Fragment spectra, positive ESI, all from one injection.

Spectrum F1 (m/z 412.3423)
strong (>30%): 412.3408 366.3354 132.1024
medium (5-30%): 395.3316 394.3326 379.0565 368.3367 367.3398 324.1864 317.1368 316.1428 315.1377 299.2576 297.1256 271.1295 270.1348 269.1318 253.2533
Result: Ion formula C24H46NO4+; adduct and structure open. Likely class: Carboxylic acids and derivatives. tR 512 s.
Annotated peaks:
  m/z 412.3408 C24H46NO4+ precursor
  m/z 394.3326 C24H44NO3+ (H2O lost)
  m/z 366.3354 C23H44NO2+ (CH2O2 lost)
  m/z 299.2576 C18H35O3+ (C6H11NO lost)
  m/z 253.2533 C17H33O+ (C7H13NO3 lost)
  m/z 132.1024 C6H14NO2+

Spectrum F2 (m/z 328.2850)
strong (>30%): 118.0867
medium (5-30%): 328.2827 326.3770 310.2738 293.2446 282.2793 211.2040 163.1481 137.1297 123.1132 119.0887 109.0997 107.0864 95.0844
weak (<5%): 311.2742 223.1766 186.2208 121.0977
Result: Likely formula C19H37NO3 ([M+H]+, ion C19H38NO3+). Likely class: Carboxylic acids and derivatives. tR 513 s.
Annotated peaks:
  m/z 328.2827 C19H38NO3+ precursor
  m/z 310.2738 C19H36NO2+ (H2O lost)
  m/z 282.2793 C18H36NO+ (CH2O2 lost)
  m/z 163.1481 C12H19+ (C7H19NO3 lost)
  m/z 118.0867 C5H12NO2+
  m/z 107.0864 C8H11+

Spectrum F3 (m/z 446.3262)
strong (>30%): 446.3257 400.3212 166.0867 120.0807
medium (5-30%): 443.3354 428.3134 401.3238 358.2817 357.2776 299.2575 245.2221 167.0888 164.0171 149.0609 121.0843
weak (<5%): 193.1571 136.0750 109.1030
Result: Ion formula C27H44NO4+; adduct and structure open. tR 513 s.
Annotated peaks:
  m/z 446.3257 C27H44NO4+ precursor
  m/z 428.3134 C27H42NO3+ (H2O lost)
  m/z 400.3212 C26H42NO2+ (CH2O2 lost)
  m/z 357.2776 C24H37O2+ (C3H7NO2 lost)
  m/z 299.2575 C18H35O3+ (C9H9NO lost)
  m/z 166.0867 C9H12NO2+
  m/z 136.0750 C8H10NO+
  m/z 120.0807 C8H10N+

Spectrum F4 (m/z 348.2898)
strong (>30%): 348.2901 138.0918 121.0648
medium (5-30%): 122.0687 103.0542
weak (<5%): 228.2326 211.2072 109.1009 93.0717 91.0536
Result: Level 2: C22H37NO2 | [M+H]+ | CCCCCCCCCCCCCC(=O)NCCc1ccc(O)cc1 The spectrum does not place double bonds or branches. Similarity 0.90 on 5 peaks. tR 514 s.
Annotated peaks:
  m/z 348.2901 C22H38NO2+ precursor
  m/z 228.2326 C14H30NO+ (C8H8O lost)
  m/z 138.0918 C8H12NO+
  m/z 121.0648 C8H9O+
  m/z 103.0542 C8H7+
  m/z 91.0536 C7H7+

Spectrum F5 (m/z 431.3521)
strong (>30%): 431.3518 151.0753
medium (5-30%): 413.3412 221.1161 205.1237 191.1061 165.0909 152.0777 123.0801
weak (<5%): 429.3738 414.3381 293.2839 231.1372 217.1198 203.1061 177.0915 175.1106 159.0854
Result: Ion formula C28H47O3+; adduct and structure open. Likely class: Prenol lipids. tR 514 s.
Annotated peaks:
  m/z 431.3518 C28H47O3+ precursor
  m/z 413.3412 C28H45O2+ (H2O lost)
  m/z 293.2839 C20H37O+ (C8H10O2 lost)
  m/z 221.1161 C13H17O3+
  m/z 205.1237 C13H17O2+
  m/z 191.1061 C12H15O2+
  m/z 175.1106 C12H15O+
  m/z 165.0909 C10H13O2+
  m/z 151.0753 C9H11O2+
  m/z 123.0801 C8H11O+

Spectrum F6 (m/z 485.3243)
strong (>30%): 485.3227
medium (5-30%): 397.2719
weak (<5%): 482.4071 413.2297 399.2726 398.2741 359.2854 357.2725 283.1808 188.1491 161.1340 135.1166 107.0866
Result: Likely formula C28H46O5 ([M+Na]+, ion C28H46NaO5+). tR 519 s.
Annotated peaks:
  m/z 485.3227 C28H46NaO5+ precursor
  m/z 413.2297 C23H34NaO5+ (C5H12 lost)
  m/z 135.1166 C10H15+
  m/z 107.0866 C8H11+
Possible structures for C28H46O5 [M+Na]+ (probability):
  CCCC(=O)OC1CCC2(C)C(C1)CC(O)C1C2CCC2(C)C(C(C)CCC(=O)O)CCC12 (in silico) (0.06)
  CC(CCC(=O)OCC=CCO)C1CCC2C3CCC4CC(O)CCC4(C)C3CC(O)C12C (0.04)
  CCCC(=O)OC1CCC2(C)C(CCC3C2CC(O)C2(C)C(C(C)CCC(=O)O)CCC32)C1 (in silico) (0.04)
  not listed (0.86)

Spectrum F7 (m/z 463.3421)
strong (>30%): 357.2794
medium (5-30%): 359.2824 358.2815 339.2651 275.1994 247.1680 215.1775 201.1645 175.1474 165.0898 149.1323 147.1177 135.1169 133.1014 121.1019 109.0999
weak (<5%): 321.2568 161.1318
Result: Level 3: C28H46O5 | [M+H]+ | C1CC2C3CCC4CC(O)CCC4(C)C3CC(O)C2(C)C1C(C)CCC(=O)OCC=CCO or isomer Ambiguous: CC(CCC(=O)OCC=CCO)C1CCC2C3CC(O)C4CC(O)CCC4(C)C3CCC12C fits too. tR 519 s.
Annotated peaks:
  m/z 357.2794 C24H37O2+ (C4H10O3 lost)
  m/z 247.1680 C16H23O2+
  m/z 201.1645 C15H21+
  m/z 175.1474 C13H19+
  m/z 161.1318 C12H17+
  m/z 149.1323 C11H17+
  m/z 147.1177 C11H15+
  m/z 135.1169 C10H15+
  m/z 133.1014 C10H13+
  m/z 121.1019 C9H13+

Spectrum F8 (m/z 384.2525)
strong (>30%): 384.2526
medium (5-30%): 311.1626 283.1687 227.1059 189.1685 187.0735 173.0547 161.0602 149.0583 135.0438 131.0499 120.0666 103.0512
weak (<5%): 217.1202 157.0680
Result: [M+H]+ of C24H33NO3. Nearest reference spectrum guineensine, CC(C)CNC(=O)C=CC=CCCCCCCC=Cc1ccc2c(c1)OCO2; the fit is partial, so an isomer is as likely. Chain, branch and double-bond positions are not determined. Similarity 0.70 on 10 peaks. tR 520 s.
Annotated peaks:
  m/z 384.2526 C24H34NO3+ precursor
  m/z 311.1626 C20H23O3+ (C4H11N lost)
  m/z 283.1687 C19H23O2+ (C5H11NO lost)
  m/z 161.0602 C10H9O2+
  m/z 135.0438 C8H7O2+
  m/z 131.0499 C9H7O+

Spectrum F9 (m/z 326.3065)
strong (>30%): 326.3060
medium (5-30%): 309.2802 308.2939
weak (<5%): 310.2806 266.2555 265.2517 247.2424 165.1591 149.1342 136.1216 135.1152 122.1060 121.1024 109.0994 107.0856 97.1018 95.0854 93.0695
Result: Lipid NAE 18:1 (C20H39NO2, [M+H]+); chains and positions are not fixed. tR 527 s.
Annotated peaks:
  m/z 326.3060 C20H40NO2+ precursor
  m/z 309.2802 C20H37O2+ (NH3 lost)
  m/z 308.2939 C20H38NO+ (H2O lost)
  m/z 265.2517 C18H33O+ (C2H7NO lost)
  m/z 247.2424 C18H31+ (C2H9NO2 lost)
  m/z 107.0856 C8H11+
  m/z 97.1018 C7H13+
  m/z 95.0854 C7H11+
  m/z 93.0695 C7H9+

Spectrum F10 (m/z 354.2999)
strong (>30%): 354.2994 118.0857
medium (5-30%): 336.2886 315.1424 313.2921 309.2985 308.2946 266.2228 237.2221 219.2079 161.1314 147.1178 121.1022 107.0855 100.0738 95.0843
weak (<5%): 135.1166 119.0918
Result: Likely formula C21H39NO3 ([M+H]+, ion C21H40NO3+). Likely class: Carboxylic acids and derivatives. tR 529 s.
Annotated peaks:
  m/z 354.2994 C21H40NO3+ precursor
  m/z 336.2886 C21H38NO2+ (H2O lost)
  m/z 308.2946 C20H38NO+ (CH2O2 lost)
  m/z 237.2221 C16H29O+ (C5H11NO2 lost)
  m/z 161.1314 C12H17+ (C9H23NO3 lost)
  m/z 147.1178 C11H15+
  m/z 135.1166 C10H15+
  m/z 121.1022 C9H13+
  m/z 118.0857 C5H12NO2+
  m/z 107.0855 C8H11+

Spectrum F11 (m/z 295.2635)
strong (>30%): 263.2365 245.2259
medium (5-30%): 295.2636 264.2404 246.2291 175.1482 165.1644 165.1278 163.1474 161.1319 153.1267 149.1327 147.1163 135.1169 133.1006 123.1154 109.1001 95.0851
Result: Ion formula C19H35O2+; adduct and structure open. Likely class: Fatty Acyls. tR 533 s.
Annotated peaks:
  m/z 295.2636 C19H35O2+ precursor
  m/z 263.2365 C18H31O+ (CH4O lost)
  m/z 245.2259 C18H29+ (CH6O2 lost)
  m/z 165.1644 C12H21+ (C7H14O2 lost)
  m/z 165.1278 C11H17O+ (C8H18O lost)
  m/z 163.1474 C12H19+ (C7H16O2 lost)
  m/z 161.1319 C12H17+ (C7H18O2 lost)
  m/z 153.1267 C10H17O+ (C9H18O lost)
  m/z 149.1327 C11H17+ (C8H18O2 lost)
  m/z 147.1163 C11H15+ (C8H20O2 lost)
  m/z 135.1169 C10H15+ (C9H20O2 lost)
  m/z 133.1006 C10H13+ (C9H22O2 lost)
  m/z 95.0851 C7H11+

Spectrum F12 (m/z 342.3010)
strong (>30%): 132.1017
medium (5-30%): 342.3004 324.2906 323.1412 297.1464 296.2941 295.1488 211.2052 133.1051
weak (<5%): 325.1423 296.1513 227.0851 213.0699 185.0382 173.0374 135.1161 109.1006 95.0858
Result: Likely formula C20H39NO3 ([M+H]+, ion C20H40NO3+). Likely class: Carboxylic acids and derivatives. tR 534 s.
Annotated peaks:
  m/z 342.3004 C20H40NO3+ precursor
  m/z 324.2906 C20H38NO2+ (H2O lost)
  m/z 296.2941 C19H38NO+ (CH2O2 lost)
  m/z 211.2052 C14H27O+ (C6H13NO2 lost)
  m/z 132.1017 C6H14NO2+
Possible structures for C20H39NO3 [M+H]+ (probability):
  Leu-C14:0, CCCCCCCCCCCCCC(=O)NC(CC(C)C)C(=O)O (0.09)
  3-methyl-2-(tetradecanoylamino)pentanoic acid, CCCCCCCCCCCCCC(=O)NC(C(=O)O)C(C)CC (0.04)
  not listed (0.87)

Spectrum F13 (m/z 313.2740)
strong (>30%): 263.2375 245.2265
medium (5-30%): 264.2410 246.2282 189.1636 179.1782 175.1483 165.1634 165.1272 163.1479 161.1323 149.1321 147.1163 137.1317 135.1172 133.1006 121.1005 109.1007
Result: Ion formula C19H37O3+; adduct and structure open. tR 534 s.
Annotated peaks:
  m/z 263.2375 C18H31O+ (CH6O2 lost)
  m/z 245.2265 C18H29+ (CH8O3 lost)
  m/z 165.1634 C12H21+ (C7H16O3 lost)
  m/z 165.1272 C11H17O+ (C8H20O2 lost)
  m/z 163.1479 C12H19+ (C7H18O3 lost)
  m/z 161.1323 C12H17+ (C7H20O3 lost)
  m/z 149.1321 C11H17+ (C8H20O3 lost)
  m/z 147.1163 C11H15+ (C8H22O3 lost)
  m/z 137.1317 C10H17+ (C9H20O3 lost)
  m/z 135.1172 C10H15+ (C9H22O3 lost)
  m/z 133.1006 C10H13+ (C9H24O3 lost)
  m/z 121.1005 C9H13+ (C10H24O3 lost)
  m/z 109.1007 C8H13+

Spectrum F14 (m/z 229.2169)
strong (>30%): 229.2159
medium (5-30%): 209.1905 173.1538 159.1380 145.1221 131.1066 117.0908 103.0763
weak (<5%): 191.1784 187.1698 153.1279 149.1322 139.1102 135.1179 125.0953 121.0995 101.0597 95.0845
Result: Likely formula C14H28O2 ([M+H]+, ion C14H29O2+). Likely class: Fatty Acyls. tR 536 s.
Annotated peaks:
  m/z 229.2159 C14H29O2+ precursor
  m/z 187.1698 C11H23O2+ (C3H6 lost)
  m/z 173.1538 C10H21O2+ (C4H8 lost)
  m/z 159.1380 C9H19O2+ (C5H10 lost)
  m/z 149.1322 C11H17+ (C3H12O2 lost)
  m/z 145.1221 C8H17O2+ (C6H12 lost)
  m/z 131.1066 C7H15O2+ (C7H14 lost)
  m/z 125.0953 C8H13O+ (C6H16O lost)
  m/z 117.0908 C6H13O2+ (C8H16 lost)
  m/z 103.0763 C5H11O2+ (C9H18 lost)
  m/z 101.0597 C5H9O2+ (C9H20 lost)
  m/z 95.0845 C7H11+ (C7H18O2 lost)

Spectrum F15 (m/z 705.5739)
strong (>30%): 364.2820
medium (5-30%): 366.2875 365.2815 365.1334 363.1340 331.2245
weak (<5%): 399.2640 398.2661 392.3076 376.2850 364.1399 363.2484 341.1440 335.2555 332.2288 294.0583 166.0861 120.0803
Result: Likely formula C20H39NO3 ([2M+Na]+, ion C40H78N2NaO6+). Likely class: Carboxylic acids and derivatives. This ion alone may not settle the call. tR 536 s.
Annotated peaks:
  m/z 364.2820 C20H39NNaO3+
  m/z 166.0861 C9H12NO2+

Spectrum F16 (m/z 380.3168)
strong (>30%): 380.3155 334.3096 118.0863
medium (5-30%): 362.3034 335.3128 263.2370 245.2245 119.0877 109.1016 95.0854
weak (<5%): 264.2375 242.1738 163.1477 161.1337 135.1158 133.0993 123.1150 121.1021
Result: Ion formula C23H42NO3+; adduct and structure open. Likely class: Carboxylic acids and derivatives. tR 548 s.
Annotated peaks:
  m/z 380.3155 C23H42NO3+ precursor
  m/z 362.3034 C23H40NO2+ (H2O lost)
  m/z 334.3096 C22H40NO+ (CH2O2 lost)
  m/z 263.2370 C18H31O+ (C5H11NO2 lost)
  m/z 118.0863 C5H12NO2+
  m/z 109.1016 C8H13+
  m/z 95.0854 C7H11+

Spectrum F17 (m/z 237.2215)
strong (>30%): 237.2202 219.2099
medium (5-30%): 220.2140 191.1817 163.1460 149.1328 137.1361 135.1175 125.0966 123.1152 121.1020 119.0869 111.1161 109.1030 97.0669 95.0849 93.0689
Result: Ion formula C16H29O+; adduct and structure open. tR 550 s.
Annotated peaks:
  m/z 237.2202 C16H29O+ precursor
  m/z 219.2099 C16H27+ (H2O lost)
  m/z 149.1328 C11H17+ (C5H12O lost)
  m/z 135.1175 C10H15+ (C6H14O lost)
  m/z 125.0966 C8H13O+ (C8H16 lost)
  m/z 121.1020 C9H13+ (C7H16O lost)
  m/z 111.1161 C8H15+ (C8H14O lost)
  m/z 95.0849 C7H11+ (C9H18O lost)
  m/z 93.0689 C7H9+ (C9H20O lost)

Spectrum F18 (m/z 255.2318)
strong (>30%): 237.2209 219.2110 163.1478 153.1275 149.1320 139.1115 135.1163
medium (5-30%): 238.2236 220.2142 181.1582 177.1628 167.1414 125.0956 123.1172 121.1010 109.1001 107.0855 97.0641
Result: Ion formula C16H31O2+; adduct and structure open. tR 550 s.
Annotated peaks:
  m/z 237.2209 C16H29O+ (H2O lost)
  m/z 219.2110 C16H27+ (2 H2O lost)
  m/z 181.1582 C12H21O+ (C4H10O lost)
  m/z 177.1628 C13H21+ (C3H10O2 lost)
  m/z 153.1275 C10H17O+ (C6H14O lost)
  m/z 139.1115 C9H15O+ (C7H16O lost)
  m/z 135.1163 C10H15+ (C6H16O2 lost)
  m/z 125.0956 C8H13O+ (C8H18O lost)
  m/z 123.1172 C9H15+ (C7H16O2 lost)
  m/z 121.1010 C9H13+ (C7H18O2 lost)
  m/z 109.1001 C8H13+ (C8H18O2 lost)
  m/z 107.0855 C8H11+ (C8H20O2 lost)
  m/z 97.0641 C6H9O+ (C10H22O lost)

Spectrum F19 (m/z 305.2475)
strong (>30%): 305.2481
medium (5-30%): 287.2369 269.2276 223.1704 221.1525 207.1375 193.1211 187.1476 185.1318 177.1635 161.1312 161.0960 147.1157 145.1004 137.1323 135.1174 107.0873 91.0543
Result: Ion formula C20H33O2+; adduct and structure open. tR 561 s.
Annotated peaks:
  m/z 305.2481 C20H33O2+ precursor
  m/z 287.2369 C20H31O+ (H2O lost)
  m/z 269.2276 C20H29+ (2 H2O lost)
  m/z 223.1704 C14H23O2+ (C6H10 lost)
  m/z 221.1525 C14H21O2+ (C6H12 lost)
  m/z 207.1375 C13H19O2+ (C7H14 lost)
  m/z 193.1211 C12H17O2+ (C8H16 lost)
  m/z 187.1476 C14H19+ (C6H14O2 lost)
  m/z 177.1635 C13H21+ (C7H12O2 lost)
  m/z 161.0960 C11H13O+ (C9H20O lost)
  m/z 145.1004 C11H13+ (C9H20O2 lost)
  m/z 137.1323 C10H17+ (C10H16O2 lost)
  m/z 135.1174 C10H15+ (C10H18O2 lost)
  m/z 91.0543 C7H7+

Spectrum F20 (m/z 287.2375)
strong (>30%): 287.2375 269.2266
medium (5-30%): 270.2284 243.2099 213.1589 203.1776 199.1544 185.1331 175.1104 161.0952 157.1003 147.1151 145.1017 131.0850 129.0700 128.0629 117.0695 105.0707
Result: Ion formula C20H31O+; adduct and structure open. tR 562 s.
Annotated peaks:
  m/z 287.2375 C20H31O+ precursor
  m/z 269.2266 C20H29+ (H2O lost)
  m/z 243.2099 C18H27+ (C2H4O lost)
  m/z 185.1331 C14H17+ (C6H14O lost)
  m/z 161.0952 C11H13O+ (C9H18 lost)
  m/z 157.1003 C12H13+ (C8H18O lost)
  m/z 145.1017 C11H13+ (C9H18O lost)
  m/z 131.0850 C10H11+ (C10H20O lost)
  m/z 129.0700 C10H9+ (C10H22O lost)
  m/z 128.0629 C10H8+•
  m/z 117.0695 C9H9+ (C11H22O lost)
  m/z 105.0707 C8H9+ (C12H22O lost)

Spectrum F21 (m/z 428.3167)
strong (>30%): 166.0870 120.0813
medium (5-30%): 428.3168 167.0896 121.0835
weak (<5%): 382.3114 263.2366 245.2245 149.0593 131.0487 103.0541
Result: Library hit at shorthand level: FA 18:2 amide of phenylalanine | C27H41NO3 | [M+H]+. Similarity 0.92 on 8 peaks. tR 565 s.
Annotated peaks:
  m/z 428.3168 C27H42NO3+ precursor
  m/z 263.2366 C18H31O+ (C9H11NO2 lost)
  m/z 166.0870 C9H12NO2+
  m/z 149.0593 C9H9O2+
  m/z 131.0487 C9H7O+
  m/z 120.0813 C8H10N+
  m/z 103.0541 C8H7+

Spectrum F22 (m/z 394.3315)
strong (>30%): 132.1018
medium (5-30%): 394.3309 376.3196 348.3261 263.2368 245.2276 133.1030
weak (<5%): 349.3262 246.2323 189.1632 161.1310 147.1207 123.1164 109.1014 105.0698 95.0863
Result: Ion formula C24H44NO3+; adduct and structure open. Likely class: Carboxylic acids and derivatives. tR 565 s.
Annotated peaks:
  m/z 394.3309 C24H44NO3+ precursor
  m/z 376.3196 C24H42NO2+ (H2O lost)
  m/z 348.3261 C23H42NO+ (CH2O2 lost)
  m/z 263.2368 C18H31O+ (C6H13NO2 lost)
  m/z 245.2276 C18H29+ (C6H15NO3 lost)
  m/z 132.1018 C6H14NO2+
  m/z 109.1014 C8H13+

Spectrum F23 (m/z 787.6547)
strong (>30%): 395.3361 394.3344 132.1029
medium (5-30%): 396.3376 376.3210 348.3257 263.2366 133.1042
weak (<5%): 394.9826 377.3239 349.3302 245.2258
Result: Ion formula C48H87N2O6+; adduct and structure open. Likely class: Carboxylic acids and derivatives. tR 567 s.
Annotated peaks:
  m/z 394.3344 C27H42N2+•
  m/z 376.3210 C24H42NO2+
  m/z 348.3257 C23H42NO+
  m/z 263.2366 C18H31O+
  m/z 245.2258 C18H29+
  m/z 132.1029 C6H14NO2+

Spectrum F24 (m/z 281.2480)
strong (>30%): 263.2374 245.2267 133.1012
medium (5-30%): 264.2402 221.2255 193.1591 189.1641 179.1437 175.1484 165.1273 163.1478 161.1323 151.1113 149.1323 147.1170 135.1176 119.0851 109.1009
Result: Ion formula C18H33O2+; adduct and structure open. tR 569 s.
Annotated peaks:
  m/z 263.2374 C18H31O+ (H2O lost)
  m/z 245.2267 C18H29+ (2 H2O lost)
  m/z 221.2255 C16H29+ (C2H4O2 lost)
  m/z 193.1591 C13H21O+ (C5H12O lost)
  m/z 179.1437 C12H19O+ (C6H14O lost)
  m/z 165.1273 C11H17O+ (C7H16O lost)
  m/z 163.1478 C12H19+ (C6H14O2 lost)
  m/z 151.1113 C10H15O+ (C8H18O lost)
  m/z 149.1323 C11H17+ (C7H16O2 lost)
  m/z 147.1170 C11H15+ (C7H18O2 lost)
  m/z 135.1176 C10H15+ (C8H18O2 lost)
  m/z 133.1012 C10H13+ (C8H20O2 lost)
  m/z 119.0851 C9H11+ (C9H22O2 lost)
  m/z 109.1009 C8H13+ (C10H20O2 lost)

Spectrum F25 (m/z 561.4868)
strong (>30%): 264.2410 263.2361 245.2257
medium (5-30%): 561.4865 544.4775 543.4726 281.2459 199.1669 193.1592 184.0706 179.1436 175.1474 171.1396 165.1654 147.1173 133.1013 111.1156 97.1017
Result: Ion formula C36H65O4+; adduct and structure open. Likely class: Fatty Acyls. tR 571 s.
Annotated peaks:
  m/z 561.4865 C36H65O4+ precursor
  m/z 281.2459 C18H33O2+
  m/z 263.2361 C18H31O+
  m/z 245.2257 C18H29+
  m/z 193.1592 C13H21O+
  m/z 179.1436 C12H19O+
  m/z 175.1474 C13H19+
  m/z 147.1173 C11H15+
  m/z 133.1013 C10H13+
  m/z 97.1017 C7H13+

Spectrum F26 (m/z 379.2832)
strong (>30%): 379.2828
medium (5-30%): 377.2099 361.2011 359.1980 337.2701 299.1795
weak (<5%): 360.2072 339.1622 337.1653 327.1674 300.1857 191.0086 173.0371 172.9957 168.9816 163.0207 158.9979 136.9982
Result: No annotation. tR 575 s.

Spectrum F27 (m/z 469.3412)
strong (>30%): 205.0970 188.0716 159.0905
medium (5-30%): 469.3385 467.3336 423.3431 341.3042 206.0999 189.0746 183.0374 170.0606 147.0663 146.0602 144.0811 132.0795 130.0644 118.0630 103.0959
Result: Likely formula C29H44N2O3 ([M+H]+, ion C29H45N2O3+). Likely class: Carboxylic acids and derivatives. tR 583 s.
Annotated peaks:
  m/z 469.3385 C29H45N2O3+ precursor
  m/z 341.3042 C21H41O3+ (C8H4N2 lost)
  m/z 205.0970 C11H13N2O2+
  m/z 188.0716 C11H10NO2+
  m/z 170.0606 C11H8NO+
  m/z 146.0602 C9H8NO+
  m/z 144.0811 C10H10N+
  m/z 130.0644 C9H8N+

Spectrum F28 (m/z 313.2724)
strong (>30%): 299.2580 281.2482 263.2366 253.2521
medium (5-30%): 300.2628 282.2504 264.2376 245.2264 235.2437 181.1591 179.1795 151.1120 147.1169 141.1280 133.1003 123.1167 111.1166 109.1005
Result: Likely formula C19H36O3 ([M+H]+, ion C19H37O3+). tR 588 s.
Annotated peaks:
  m/z 299.2580 C18H35O3+ (CH2 lost)
  m/z 281.2482 C18H33O2+ (CH4O lost)
  m/z 263.2366 C18H31O+ (CH6O2 lost)
  m/z 253.2521 C17H33O+ (C2H4O2 lost)
  m/z 245.2264 C18H29+ (CH8O3 lost)
  m/z 181.1591 C12H21O+ (C7H16O2 lost)
  m/z 179.1795 C13H23+ (C6H14O3 lost)
  m/z 151.1120 C10H15O+ (C9H22O2 lost)
  m/z 147.1169 C11H15+ (C8H22O3 lost)
  m/z 141.1280 C9H17O+ (C10H20O2 lost)
  m/z 133.1003 C10H13+ (C9H24O3 lost)
  m/z 123.1167 C9H15+ (C10H22O3 lost)
  m/z 111.1166 C8H15+
  m/z 109.1005 C8H13+
Possible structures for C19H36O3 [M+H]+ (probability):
  Methyl 10-oxooctadecanoate, CCCCCCCCC(=O)CCCCCCCCC(=O)OC (0.44)
  not listed (0.56)

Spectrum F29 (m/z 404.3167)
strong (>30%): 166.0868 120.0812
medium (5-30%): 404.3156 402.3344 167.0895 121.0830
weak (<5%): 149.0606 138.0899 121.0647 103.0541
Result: Ion formula C25H42NO3+; adduct and structure open. Likely class: Carboxylic acids and derivatives. tR 590 s.
Annotated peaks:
  m/z 404.3156 C25H42NO3+ precursor
  m/z 166.0868 C9H12NO2+
  m/z 121.0647 C8H9O+
  m/z 120.0812 C8H10N+
  m/z 103.0541 C8H7+

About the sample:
Organism or sample type: Homo sapiens
Instrument: maXis
Study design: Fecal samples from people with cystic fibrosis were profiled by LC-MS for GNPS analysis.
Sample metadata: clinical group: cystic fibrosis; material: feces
Title: CF Fecal study
